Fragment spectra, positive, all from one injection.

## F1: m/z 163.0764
105.0344	100	C7H5O+ loss of C3H6O
163.0753	92	precursor
84.9611	43
100.9687	16
99.0451	9	C5H7O2+ loss of C5H4
123.0472	9
128.9896	9
109.0765	8
151.1235	8
157.0172	8
106.0376	7
146.0387	7
91.0567	6
147.0525	6
110.9755	4
120.0809	4
Interpretation: Ion formula C10H11O2+; adduct and structure open. Possibly formed in the source. RT = 82 s

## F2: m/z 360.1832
163.0763	100	C10H11O2+ loss of C10H15NO3
105.0331	37	C7H5O+
164.0799	30
216.1341	9
358.1674	9
126.0527	8
127.0539	7
199.1479	7
180.1188	7
213.1324	7
280.1362	7	C18H18NO2+ loss of C2H8O3
246.1453	6
147.0779	6
297.1559	6
171.1160	6
244.1326	6
325.1693	6
146.0558	5
158.0868	5
196.0252	5	C8H6NO5+ loss of C12H20
197.1341	5	C15H17+ loss of C5H9NO5
217.1575	5
154.0600	5
236.0955	5
99.0710	5
93.0698	5	C7H9+
191.1259	5
309.1447	5
Interpretation: Ion formula C20H26NO5+; adduct and structure open. RT = 84 s

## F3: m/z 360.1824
163.0770	100	C10H11O2+ loss of C10H15NO3
105.0330	14
209.0925	10
309.1485	7
164.0811	6
241.1178	6
124.0757	6	C7H10NO+
203.1460	6
199.1447	6
179.9886	6
199.1181	6
180.1072	6
241.1566	6
327.1317	6
128.1053	6
166.0198	6
155.0320	5
236.1340	5
245.0765	5
358.2031	5
96.9370	5
243.0318	5
214.1623	4
288.2141	4
101.1064	4
181.1136	4
327.1822	4
246.9955	4
Interpretation: Ion formula C20H26NO5+; adduct and structure open. Class: Benzene and substituted derivatives. RT = 85 s

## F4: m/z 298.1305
280.1195	100	C14H18NO5+ loss of H2O
262.1089	43	C14H16NO4+ loss of 2 H2O
234.1129	34	C13H16NO3+ loss of CH2O2 + H2O
281.1219	17
120.0810	15	C8H10N+ loss of C6H10O6
296.1016	11
263.1125	10
152.0577	9
144.0823	8	C10H10N+ loss of C4H10O6
132.0792	8
252.1265	7
131.0593	7
166.0867	7	C9H12NO2+ loss of C5H8O4
192.0886	6	C7H14NO5+ loss of C7H6O
91.0516	5
244.0976	5	C14H14NO3+ loss of 3 H2O
216.1000	5
162.0885	4
Interpretation: Likely formula C14H19NO6 ([M+H]+, ion C14H20NO6+). Class: Carboxylic acids and derivatives. RT = 85 s.
Structure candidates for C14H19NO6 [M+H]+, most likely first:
- O=C(O)C(Cc1ccccc1)NCC1(O)OCC(O)C1O: 0.22
- O=C(O)C(Cc1ccccc1)NCC(=O)C(O)C(O)CO: 0.10
- not listed: 0.68

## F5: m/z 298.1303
280.1199	100	C14H18NO5+ loss of H2O
234.1125	50	C13H16NO3+ loss of CH2O2 + H2O
262.1082	45	C14H16NO4+ loss of 2 H2O
120.0802	18
132.0825	15	C9H10N+ loss of C5H10O6
281.1240	11
216.1040	10	C13H14NO2+ loss of CH6O4
296.0978	9
130.0660	8	C9H8N+ loss of C5H12O6
85.0276	8
244.0993	8	C14H14NO3+ loss of 3 H2O
144.0822	7	C10H10N+ loss of C4H10O6
252.1107	6
91.0536	6
87.0317	6
156.0820	5	C11H10N+ loss of C3H10O6
178.0911	5
152.0591	5
105.0723	5
103.0535	5
280.0647	5
263.1071	4
174.0933	4	C11H12NO+ loss of C3H8O5
Interpretation: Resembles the [M+H]+ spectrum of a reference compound (O=CC(NC(Cc1ccccc1)C(=O)O)C(O)C(O)C(O)CO, m/z 328.1391); the precursor differs by -CH2O. (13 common, 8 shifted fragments) Likely C14H19NO6, observed as [M+H]+. The link is tentative. RT = 86 s

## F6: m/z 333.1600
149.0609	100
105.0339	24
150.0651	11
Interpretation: No annotation. RT = 87 s

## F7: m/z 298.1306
280.1210	100	C14H18NO5+ loss of H2O
262.1095	67	C14H16NO4+ loss of 2 H2O
234.1128	50	C13H16NO3+ loss of CH2O2 + H2O
281.1248	23
120.0816	20	C8H10N+ loss of C6H10O6
131.0552	17
132.0808	14	C9H10N+ loss of C5H10O6
252.1257	12	C13H18NO4+ loss of CH2O2
263.1152	11
216.1040	11	C13H14NO2+ loss of CH6O4
166.0879	10	C9H12NO2+ loss of C5H8O4
152.0570	10	C4H10NO5+ loss of C10H10O
156.0819	10	C11H10N+ loss of C3H10O6
296.1028	10
130.0665	6	C9H8N+ loss of C5H12O6
144.0803	6
192.0925	5
87.0317	5
235.1159	5
86.0970	5	C5H12N+
107.0492	5	C7H7O+ loss of C7H13NO5
91.0533	5
103.0538	5	C8H7+ loss of C6H13NO6
133.0833	4
85.0296	4	C4H5O2+
117.0608	4
149.0623	4
84.0430	4
Interpretation: Likely formula C14H19NO6 ([M+H]+, ion C14H20NO6+). Class: Carboxylic acids and derivatives. RT = 87 s.
Structure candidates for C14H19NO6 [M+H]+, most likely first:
- O=C(O)C(Cc1ccccc1)NCC1(O)OCC(O)C1O: 0.22
- O=C(O)C(Cc1ccccc1)NCC(=O)C(O)C(O)CO: 0.10
- not listed: 0.68

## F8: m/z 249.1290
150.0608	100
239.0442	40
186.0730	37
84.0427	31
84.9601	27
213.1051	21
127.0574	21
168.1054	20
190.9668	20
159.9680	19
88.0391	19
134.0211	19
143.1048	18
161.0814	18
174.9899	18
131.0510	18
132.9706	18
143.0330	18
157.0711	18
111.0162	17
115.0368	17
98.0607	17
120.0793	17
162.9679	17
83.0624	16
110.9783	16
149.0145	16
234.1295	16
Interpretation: Unassigned. RT = 97 s

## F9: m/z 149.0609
149.0606	100	precursor
105.0340	51	C7H5O+ loss of C2H4O
84.9607	7
77.0375	4
106.0402	3
88.9532	3
99.1223	3
132.9946	2
87.0264	2
120.9425	2
132.0701	2
Interpretation: Likely formula C9H8O2 ([M+H]+, ion C9H9O2+). RT = 104 s.
Structure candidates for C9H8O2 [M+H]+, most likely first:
- Cinnamic acid, O=C(O)C=Cc1ccccc1: 0.39
- Vinyl benzoate, C=COC(=O)c1ccccc1: 0.11
- not listed: 0.50

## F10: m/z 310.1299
310.1324	100	precursor
120.0820	89	C8H10N+ loss of C7H10O6
292.1190	84	C15H18NO5+ loss of H2O
166.0889	49
132.0835	36
264.1255	35	C14H18NO4+ loss of CH2O2
144.0790	25
244.0984	23	C14H14NO3+ loss of CH6O3
197.1319	22
213.1270	22
105.0693	21
283.0274	18
130.0644	18
97.0271	18
156.0820	15	C11H10N+ loss of C4H10O6
291.1408	15
116.0706	14	C5H10NO2+ loss of C10H10O4
122.0616	13	C7H8NO+ loss of C8H12O5
179.0958	13	C10H13NO2+•
246.1174	13
198.1316	12
91.0526	11
308.1968	11
126.0561	11	C6H8NO2+ loss of C9H12O4
188.1076	11	C12H14NO+ loss of C3H6O5
79.0547	10	C6H7+
161.0682	10
239.0203	9
Interpretation: Ion formula C15H20NO6+; adduct and structure open. RT = 107 s

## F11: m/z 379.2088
343.1879	100	C16H27N2O6+ loss of 2 H2O
295.1677	87	C15H23N2O4+ loss of CH8O4
361.1982	35	C16H29N2O7+ loss of H2O
216.1243	33	C10H18NO4+ loss of C6H13NO4
341.1749	31
217.1572	21	C10H21N2O3+ loss of C6H10O5
150.0938	18
325.1823	16
196.1001	12	C13H12N2+•
377.1940	12
293.1497	12	C15H21N2O4+ loss of CH10O4
359.1856	11
180.1019	11	C10H14NO2+ loss of C6H17NO6
198.1143	11	C10H16NO3+ loss of C6H15NO5
296.1707	10
344.1916	8
362.2016	8
297.1746	7
345.1635	7
297.1446	7	C14H21N2O5+ loss of C2H10O3
215.1416	7	C10H19N2O3+ loss of C6H12O5
154.0887	7
105.0698	7	C8H9+
182.1190	6	C10H16NO2+ loss of C6H15NO6
342.1789	6
116.0712	6	C5H10NO2+
249.1624	5	C14H21N2O2+ loss of C2H10O6
234.1375	5
Interpretation: Likely formula C16H30N2O8 ([M+H]+, ion C16H31N2O8+). Class: Carboxylic acids and derivatives. RT = 108 s.
Structure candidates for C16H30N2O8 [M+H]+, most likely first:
- CC(C)C(NC(=O)C(NCC(=O)C(O)C(O)C(O)CO)C(C)C)C(=O)O (in silico): 0.15
- CC(C)C(NC(=O)C(NCC1(O)OCC(O)C(O)C1O)C(C)C)C(=O)O (in silico): 0.04
- not listed: 0.81

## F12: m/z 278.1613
260.1513	100	C12H22NO5+ loss of H2O
242.1408	51	C12H20NO4+ loss of 2 H2O
214.1470	43
261.1533	15
145.0745	14
232.1562	13	C11H22NO4+ loss of CH2O2
86.0967	10	C5H12N+ loss of C7H12O6
243.1440	10
215.1502	10
87.0312	7
140.1075	6	C8H14NO+ loss of C4H10O5
88.0399	5	C3H6NO2+ loss of C9H18O4
Interpretation: Likely formula C12H23NO6 ([M+H]+, ion C12H24NO6+). RT = 108 s

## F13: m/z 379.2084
295.1648	100
343.1886	74	C16H27N2O6+ loss of 2 H2O
216.1252	50	C10H18NO4+ loss of C6H13NO4
150.0925	39	C9H12NO+
341.1750	31
361.1980	30	C16H29N2O7+ loss of H2O
198.1138	27	C10H16NO3+ loss of C6H15NO5
325.1796	15	C16H25N2O5+ loss of 3 H2O
154.0876	15	C8H12NO2+
344.1866	14
296.1743	14	C15H24N2O4+•
217.1568	14	C10H21N2O3+ loss of C6H10O5
359.1804	12
182.1195	12	C10H16NO2+ loss of C6H15NO6
249.1611	8	C14H21N2O2+ loss of C2H10O6
196.0946	7
156.1031	7	C8H14NO2+
218.1597	7
217.1252	7
297.1458	6	C14H21N2O5+ loss of C2H10O3
105.0713	6	C8H9+
168.1056	5
234.1396	5
298.1488	5
112.0390	5	C5H6NO2+
196.1369	5
215.1385	5
132.0998	5
Interpretation: Likely formula C16H30N2O8 ([M+H]+, ion C16H31N2O8+). Class: Carboxylic acids and derivatives. RT = 110 s.
Structure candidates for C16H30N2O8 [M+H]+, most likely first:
- CC(C)C(NC(=O)C(NCC(=O)C(O)C(O)C(O)CO)C(C)C)C(=O)O (in silico): 0.15
- CC(C)C(NC(=O)C(NCC1(O)OCC(O)C(O)C1O)C(C)C)C(=O)O (in silico): 0.04
- not listed: 0.81

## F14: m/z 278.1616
260.1510	100	C12H22NO5+ loss of H2O
214.1456	70	C11H20NO3+ loss of CH2O2 + H2O
242.1396	52	C12H20NO4+ loss of 2 H2O
145.0749	23
87.0316	15
215.1491	15
261.1515	12
128.1073	11	C7H14NO+ loss of C5H10O5
140.1063	10
120.0807	10	C8H10N+ loss of C4H14O6
196.1367	9
232.1548	9	C11H22NO4+ loss of CH2O2
88.0404	8	C3H6NO2+ loss of C9H18O4
243.1439	7
234.1132	6
86.0959	5	C5H12N+ loss of C7H12O6
136.0771	5	C8H10NO+ loss of C4H14O5
178.0900	5
204.0869	5	C8H14NO5+ loss of C4H10O
114.0569	5
156.1011	4
129.0595	4
Interpretation: Likely formula C12H23NO6 ([M+H]+, ion C12H24NO6+). RT = 110 s

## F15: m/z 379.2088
295.1661	100	C15H23N2O4+ loss of CH8O4
343.1888	96	C16H27N2O6+ loss of 2 H2O
216.1249	39	C10H18NO4+ loss of C6H13NO4
361.1963	38
217.1592	33	C15H21O+ loss of CH10N2O7
341.1721	29
150.0927	28	C9H12NO+
105.0703	19	C8H9+
198.1149	18	C10H16NO3+ loss of C6H15NO5
296.1670	16
114.0917	15	C6H12NO+
359.1841	14
344.1880	14
293.1554	13
84.0820	13	C5H10N+
196.0974	11	C10H14NO3+ loss of C6H17NO5
214.1434	8
152.1083	8	C9H14NO+
180.1001	8
377.1979	8
342.1797	8
297.1454	8	C14H21N2O5+ loss of C2H10O3
116.0717	8	C5H10NO2+
182.1241	8
97.0279	7
325.1744	6
297.1699	6
326.1801	6
Interpretation: Likely formula C16H30N2O8 ([M+H]+, ion C16H31N2O8+). Class: Carboxylic acids and derivatives. RT = 110 s.
Structure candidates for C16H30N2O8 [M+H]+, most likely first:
- CC(C)C(NC(=O)C(NCC(=O)C(O)C(O)C(O)CO)C(C)C)C(=O)O (in silico): 0.15
- CC(C)C(NC(=O)C(NCC1(O)OCC(O)C(O)C1O)C(C)C)C(=O)O (in silico): 0.04
- not listed: 0.81

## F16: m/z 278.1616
260.1515	100	C12H22NO5+ loss of H2O
242.1400	50	C12H20NO4+ loss of 2 H2O
214.1450	50	C11H20NO3+ loss of CH2O2 + H2O
145.0733	21
87.0316	17
261.1538	17
88.0399	16	C3H6NO2+ loss of C9H18O4
86.0973	15	C5H12N+ loss of C7H12O6
140.1090	13
215.1451	10
136.0761	10	C8H10NO+ loss of C4H14O5
85.0295	9	C4H5O2+ loss of C8H19NO4
156.1024	8	C8H14NO2+ loss of C4H10O4
128.1086	7	C7H14NO+ loss of C5H10O5
234.1165	7
196.1334	6	C11H18NO2+ loss of CH6O4
232.1564	5	C11H22NO4+ loss of CH2O2
132.1035	5	C6H14NO2+ loss of C6H10O4
178.1240	5	C11H16NO+ loss of CH8O5
224.1301	4	C12H18NO3+ loss of 3 H2O
243.1434	4
262.1153	4
144.1003	4
122.0613	4	C7H8NO+ loss of C5H16O5
216.1478	4
Interpretation: Likely formula C12H23NO6 ([M+H]+, ion C12H24NO6+). RT = 111 s

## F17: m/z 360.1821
163.0773	100	C10H11O2+ loss of C10H15NO3
105.0336	95	C7H5O+
164.0825	14
341.1910	10
150.0609	10
180.0994	10
133.0721	9
165.1047	9
358.1992	9
179.1620	9
147.0802	9
166.9871	9
321.8144	9
261.1556	8
197.9852	8
243.1396	8	C16H19O2+ loss of C4H7NO3
199.0838	8
329.9874	8
84.0464	7
123.0133	7
128.0718	7	C6H10NO2+
216.1230	7	C10H18NO4+ loss of C10H8O
86.0969	7	C5H12N+
157.1024	7	C12H13+
340.1030	7
285.3466	7
152.0737	7
184.0626	7	C8H10NO4+ loss of C12H16O
Interpretation: Ion formula C20H26NO5+; adduct and structure open. RT = 116 s

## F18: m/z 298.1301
280.1198	100	C14H18NO5+ loss of H2O
234.1133	47	C13H16NO3+ loss of CH2O2 + H2O
262.1103	39	C14H16NO4+ loss of 2 H2O
281.1241	18
120.0820	18	C8H10N+ loss of C6H10O6
132.0802	9
166.0875	9	C9H12NO2+ loss of C5H8O4
144.0827	9	C10H10N+ loss of C4H10O6
91.0549	8	C7H7+
263.1120	8
131.0590	8
252.1256	7	C13H18NO4+ loss of CH2O2
235.1205	6
87.0330	6
130.0644	6
216.1027	5	C13H14NO2+ loss of CH6O4
103.0539	5	C8H7+ loss of C6H13NO6
156.0822	5	C11H10N+ loss of C3H10O6
Interpretation: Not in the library, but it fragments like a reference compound (O=CC(NC(Cc1ccccc1)C(=O)O)C(O)C(O)C(O)CO) offset by -30.0106 = -CH2O. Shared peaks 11, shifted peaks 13. Ion C14H20NO6+, neutral C14H19NO6. The formula is firmer than the structure. RT = 117 s

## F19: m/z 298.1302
280.1202	100	C14H18NO5+ loss of H2O
234.1143	43	C13H16NO3+ loss of CH2O2 + H2O
262.1096	30	C14H16NO4+ loss of 2 H2O
120.0819	19	C8H10N+ loss of C6H10O6
281.1219	13
132.0809	10	C9H10N+ loss of C5H10O6
263.1132	8
131.0586	8
252.1234	8	C13H18NO4+ loss of CH2O2
166.0886	8
144.0814	7	C10H10N+ loss of C4H10O6
216.1041	7	C13H14NO2+ loss of CH6O4
87.0319	6
130.0661	6	C9H8N+ loss of C5H12O6
105.0701	5	C8H9+ loss of C6H11NO6
156.0807	4
Interpretation: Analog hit: a known compound | O=CC(NC(Cc1ccccc1)C(=O)O)C(O)C(O)C(O)CO | [M+H]+ | delta -30.0106 | -CH2O. (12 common, 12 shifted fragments) That gives C14H19NO6 ([M+H]+). Treat the relationship as a lead only. RT = 118 s

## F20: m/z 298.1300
280.1201	100	C14H18NO5+ loss of H2O
234.1147	50	C13H16NO3+ loss of CH2O2 + H2O
262.1098	40	C14H16NO4+ loss of 2 H2O
120.0818	25	C8H10N+ loss of C6H10O6
281.1230	13
132.0809	13	C9H10N+ loss of C5H10O6
131.0569	12
130.0662	12	C9H8N+ loss of C5H12O6
252.1240	11	C13H18NO4+ loss of CH2O2
235.1191	9
103.0544	8	C8H7+ loss of C6H13NO6
87.0320	6
263.1148	6
166.0884	5
156.0833	5
91.0552	4	C7H7+
Interpretation: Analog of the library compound (O=CC(NC(Cc1ccccc1)C(=O)O)C(O)C(O)C(O)CO); mass difference -30.0106, -CH2O. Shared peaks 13, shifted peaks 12. That gives C14H19NO6 ([M+H]+). The link is tentative. RT = 119 s

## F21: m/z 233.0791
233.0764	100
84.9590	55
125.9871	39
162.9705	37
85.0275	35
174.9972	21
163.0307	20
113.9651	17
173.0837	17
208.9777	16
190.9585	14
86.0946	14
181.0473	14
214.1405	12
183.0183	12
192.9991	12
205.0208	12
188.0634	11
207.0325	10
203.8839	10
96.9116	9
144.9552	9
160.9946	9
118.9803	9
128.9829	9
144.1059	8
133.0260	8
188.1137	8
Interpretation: Unknown. RT = 134 s

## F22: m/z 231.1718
86.0964	100	C5H12N+ loss of C6H11NO3
231.1719	43	precursor
85.0290	21	C4H5O2+ loss of C7H18N2O
87.1017	12
84.9605	10
84.0814	10	C5H10N+ loss of C6H13NO3
163.0267	9
162.0126	8
190.9632	8
162.9718	7
127.0540	5	C10H7+ loss of CH16N2O3
106.0425	5
180.1113	5
100.9681	5
181.0423	5
128.0731	5
218.1363	4
116.9613	4
125.9868	4
203.9399	4
212.0813	4
Interpretation: Likely formula C11H22N2O3 ([M+H]+, ion C11H23N2O3+). Class: Carboxylic acids and derivatives. RT = 140 s

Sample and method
Organism: Homo sapiens
Instrument: maXis
Preparation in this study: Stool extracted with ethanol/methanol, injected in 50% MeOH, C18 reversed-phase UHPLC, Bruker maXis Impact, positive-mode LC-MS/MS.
Sample: extract: ethanol extraction; recent antibiotic use: <6 months; material: stool; clinical group: rotavirus vaccine non-responder
Project: CMI - UVA Fecal Metabolomics 10.11.2018
